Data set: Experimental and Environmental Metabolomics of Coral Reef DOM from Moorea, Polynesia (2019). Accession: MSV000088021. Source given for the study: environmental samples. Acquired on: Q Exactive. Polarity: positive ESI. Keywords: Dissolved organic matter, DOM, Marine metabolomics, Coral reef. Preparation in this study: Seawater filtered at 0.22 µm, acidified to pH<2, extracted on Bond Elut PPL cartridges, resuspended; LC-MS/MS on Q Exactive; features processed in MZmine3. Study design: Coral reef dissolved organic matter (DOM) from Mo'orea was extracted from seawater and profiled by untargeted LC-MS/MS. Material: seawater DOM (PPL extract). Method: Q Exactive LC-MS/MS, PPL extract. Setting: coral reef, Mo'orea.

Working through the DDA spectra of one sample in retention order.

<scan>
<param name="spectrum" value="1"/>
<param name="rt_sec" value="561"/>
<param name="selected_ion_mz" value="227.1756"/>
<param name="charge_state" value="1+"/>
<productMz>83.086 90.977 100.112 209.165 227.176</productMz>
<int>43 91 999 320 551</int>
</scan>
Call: Composition C12H23N2O2+; not identified further. Estimated probability 1.00.
Assigned peaks: 83.086: C6H11+; 100.112: C6H14N+; 209.165: C12H21N2O+ (H2O lost); 227.176: C12H23N2O2+ (precursor)

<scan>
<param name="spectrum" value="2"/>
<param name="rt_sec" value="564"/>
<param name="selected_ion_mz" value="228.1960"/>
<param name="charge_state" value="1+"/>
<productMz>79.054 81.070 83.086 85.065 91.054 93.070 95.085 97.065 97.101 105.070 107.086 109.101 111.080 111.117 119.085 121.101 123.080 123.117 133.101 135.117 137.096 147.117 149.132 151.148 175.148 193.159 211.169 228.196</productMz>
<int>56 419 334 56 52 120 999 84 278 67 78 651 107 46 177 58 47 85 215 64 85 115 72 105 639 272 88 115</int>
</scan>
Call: Composition C13H26NO2+; not identified further. Likely class: Fatty Acyls. Estimated probability 1.00.
Assigned peaks: 79.054: C6H7+; 81.070: C6H9+; 83.086: C6H11+; 85.065: C5H9O+; 91.054: C7H7+; 93.070: C7H9+; 95.085: C7H11+; 97.065: C6H9O+; 97.101: C7H13+; 105.070: C8H9+; 107.086: C8H11+; 109.101: C8H13+; 111.080: C7H11O+; 111.117: C8H15+; 119.085: C9H11+; 121.101: C9H13+; 123.080: C8H11O+; 123.117: C9H15+; 133.101: C10H13+ (C3H13NO2 lost); 135.117: C10H15+ (C3H11NO2 lost); 147.117: C11H15+ (C2H11NO2 lost); 149.132: C11H17+ (C2H9NO2 lost); 151.148: C11H19+ (C2H7NO2 lost); 175.148: C13H19+ (2 H2O + NH3 lost); 193.159: C13H21O+ (H2O + NH3 lost); 211.169: C13H23O2+ (NH3 lost); 228.196: C13H26NO2+ (precursor)

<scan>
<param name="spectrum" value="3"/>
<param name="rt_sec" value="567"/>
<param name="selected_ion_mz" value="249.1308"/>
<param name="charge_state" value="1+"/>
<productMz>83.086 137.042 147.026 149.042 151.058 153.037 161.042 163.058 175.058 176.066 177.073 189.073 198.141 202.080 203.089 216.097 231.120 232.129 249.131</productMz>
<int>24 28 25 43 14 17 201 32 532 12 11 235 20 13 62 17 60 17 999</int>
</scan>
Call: Composition C15H21OS+; not identified further. Estimated probability 0.99.
Assigned peaks: 83.086: C6H11+; 137.042: C8H9S+; 147.026: C9H7S+; 149.042: C9H9S+; 161.042: C10H9S+ (C5H12O lost); 163.058: C10H11S+ (C5H10O lost); 175.058: C11H11S+ (C4H10O lost); 189.073: C12H13S+ (C3H8O lost); 203.089: C13H15S+ (C2H6O lost); 231.120: C15H19S+ (H2O lost); 249.131: C15H21OS+ (precursor)

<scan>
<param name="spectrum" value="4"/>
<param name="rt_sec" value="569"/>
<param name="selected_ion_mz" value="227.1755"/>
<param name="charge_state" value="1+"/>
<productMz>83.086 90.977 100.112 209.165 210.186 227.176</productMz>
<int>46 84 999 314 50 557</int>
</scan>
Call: Composition C12H23N2O2+; not identified further. Estimated probability 1.00.
Assigned peaks: 83.086: C6H11+; 100.112: C6H14N+; 209.165: C12H21N2O+ (H2O lost); 227.176: C12H23N2O2+ (precursor)

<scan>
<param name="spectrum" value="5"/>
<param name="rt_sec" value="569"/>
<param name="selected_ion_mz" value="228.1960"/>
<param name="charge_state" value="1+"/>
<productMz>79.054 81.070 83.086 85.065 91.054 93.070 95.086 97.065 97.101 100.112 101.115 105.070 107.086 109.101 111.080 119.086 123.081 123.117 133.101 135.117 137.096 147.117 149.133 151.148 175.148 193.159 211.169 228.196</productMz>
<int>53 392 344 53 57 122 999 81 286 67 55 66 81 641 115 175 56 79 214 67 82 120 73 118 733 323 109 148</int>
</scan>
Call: Composition C13H26NO2+; not identified further. Estimated probability 1.00.
Assigned peaks: 79.054: C6H7+; 81.070: C6H9+; 83.086: C6H11+; 85.065: C5H9O+; 91.054: C7H7+; 93.070: C7H9+; 95.086: C7H11+; 97.065: C6H9O+; 97.101: C7H13+; 100.112: C6H14N+; 105.070: C8H9+; 107.086: C8H11+; 109.101: C8H13+; 111.080: C7H11O+; 119.086: C9H11+; 123.081: C8H11O+; 123.117: C9H15+; 133.101: C10H13+ (C3H13NO2 lost); 135.117: C10H15+ (C3H11NO2 lost); 147.117: C11H15+ (C2H11NO2 lost); 149.133: C11H17+ (C2H9NO2 lost); 151.148: C11H19+ (C2H7NO2 lost); 175.148: C13H19+ (2 H2O + NH3 lost); 193.159: C13H21O+ (H2O + NH3 lost); 211.169: C13H23O2+ (NH3 lost); 228.196: C13H26NO2+ (precursor)

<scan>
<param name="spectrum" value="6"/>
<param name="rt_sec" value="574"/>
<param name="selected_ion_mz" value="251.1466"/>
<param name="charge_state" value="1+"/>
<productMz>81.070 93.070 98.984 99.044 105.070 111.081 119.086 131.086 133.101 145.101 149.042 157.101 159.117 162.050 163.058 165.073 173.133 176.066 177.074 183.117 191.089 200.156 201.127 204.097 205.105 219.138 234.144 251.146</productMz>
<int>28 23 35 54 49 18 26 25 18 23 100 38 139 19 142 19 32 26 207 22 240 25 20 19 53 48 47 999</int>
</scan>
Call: Composition C15H23OS+; not identified further. Estimated probability 0.91.
Assigned peaks: 81.070: C6H9+; 93.070: C7H9+; 105.070: C8H9+; 111.081: C7H11O+; 119.086: C9H11+; 131.086: C10H11+; 133.101: C10H13+; 145.101: C11H13+; 149.042: C9H9S+; 157.101: C12H13+ (C3H10OS lost); 159.117: C12H15+ (C3H8OS lost); 163.058: C10H11S+ (C5H12O lost); 165.073: C10H13S+ (C5H10O lost); 173.133: C13H17+ (C2H6OS lost); 176.066: C11H12S+•; 177.074: C11H13S+ (C4H10O lost); 183.117: C14H15+ (CH8OS lost); 191.089: C12H15S+ (C3H8O lost); 200.156: C15H20+•; 201.127: C14H17O+ (CH6S lost); 205.105: C13H17S+ (C2H6O lost); 234.144: C15H22S+•; 251.146: C15H23OS+ (precursor)

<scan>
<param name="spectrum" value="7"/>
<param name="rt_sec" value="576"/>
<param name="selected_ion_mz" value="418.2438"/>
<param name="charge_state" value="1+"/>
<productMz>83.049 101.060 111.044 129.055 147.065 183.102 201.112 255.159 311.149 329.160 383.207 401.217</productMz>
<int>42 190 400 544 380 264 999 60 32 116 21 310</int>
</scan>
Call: Tentative: (AA-BD)2 cylic (C20H32O8, [M+NH4]+), C1CCCC(=O)OCCCCOC(=O)CCCCC(=O)OCCCCOC1=O, or a close isomer.
Assigned peaks: 83.049: C5H7O+; 101.060: C5H9O2+; 111.044: C6H7O2+; 129.055: C6H9O3+; 147.065: C6H11O4+; 183.102: C10H15O3+; 201.112: C10H17O4+; 255.159: C14H23O4+; 401.217: C20H33O8+ (NH3 lost)

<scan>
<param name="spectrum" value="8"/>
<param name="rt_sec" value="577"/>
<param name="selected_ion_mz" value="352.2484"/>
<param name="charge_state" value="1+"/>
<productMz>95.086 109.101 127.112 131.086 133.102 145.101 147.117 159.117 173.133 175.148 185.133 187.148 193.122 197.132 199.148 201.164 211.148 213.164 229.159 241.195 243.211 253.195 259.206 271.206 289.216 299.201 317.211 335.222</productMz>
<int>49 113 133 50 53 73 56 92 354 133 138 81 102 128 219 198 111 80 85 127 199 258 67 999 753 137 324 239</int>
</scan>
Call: Likely formula C20H30O4 ([M+NH4]+, ion C20H34NO4+). Estimated probability 0.99.
Assigned peaks: 95.086: C7H11+; 109.101: C8H13+; 127.112: C8H15O+; 131.086: C10H11+; 133.102: C10H13+; 145.101: C11H13+; 147.117: C11H15+; 159.117: C12H15+; 173.133: C13H17+; 175.148: C13H19+; 185.133: C14H17+; 187.148: C14H19+; 193.122: C12H17O2+; 201.164: C15H21+; 241.195: C18H25+; 243.211: C18H27+; 253.195: C19H25+ (CH9NO4 lost); 259.206: C18H27O+ (C2H7NO3 lost); 271.206: C19H27O+ (CH7NO3 lost); 289.216: C19H29O2+ (CH5NO2 lost); 299.201: C20H27O2+ (2 H2O + NH3 lost); 317.211: C20H29O3+ (H2O + NH3 lost); 335.222: C20H31O4+ (NH3 lost)
